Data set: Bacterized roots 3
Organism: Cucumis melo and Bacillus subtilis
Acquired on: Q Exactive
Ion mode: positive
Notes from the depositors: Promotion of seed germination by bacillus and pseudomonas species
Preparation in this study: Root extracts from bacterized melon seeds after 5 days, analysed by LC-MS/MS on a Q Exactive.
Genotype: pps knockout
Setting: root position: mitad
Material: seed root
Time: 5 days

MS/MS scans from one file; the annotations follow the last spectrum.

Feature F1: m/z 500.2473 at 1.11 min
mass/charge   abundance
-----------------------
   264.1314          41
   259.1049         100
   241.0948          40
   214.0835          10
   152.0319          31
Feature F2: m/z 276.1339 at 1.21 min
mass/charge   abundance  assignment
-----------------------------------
   259.1074          64 C14H15N2O3+ (NH3 lost)
   231.1127          65 C13H15N2O2+ (CH3NO lost)
   186.0910          13 C12H12NO+ (C2H6N2O2 lost)
   120.0807         100   C8H10N+
    84.0444          20   C4H6NO+
Feature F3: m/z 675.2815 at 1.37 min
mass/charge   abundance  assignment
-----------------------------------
   332.1440         100
   245.0772          19
   235.0924          25
   217.0813           6 C8H13N2O5+
   199.0708           6 C8H11N2O4+
   185.0915          39 C8H13N2O3+
   157.0972          19 C7H13N2O2+
   148.0601           7 C5H10NO4+
   116.0704           4 C5H10NO2+

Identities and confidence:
F1 (500.2473): Unknown.
F2 (276.1339): The ion is C14H18N3O3+. Class: Carboxylic acids and derivatives.
Structure candidates for C14H17N3O3 [M+H]+, most likely first: 30% Cyclo(S-Phe-S-Gln), NC(=O)CCC1NC(=O)C(Cc2ccccc2)NC1=O; 70% other
F3 (675.2815): Ion C27H43N6O14+, likely [M+H]+ of C27H42N6O14; structure open.
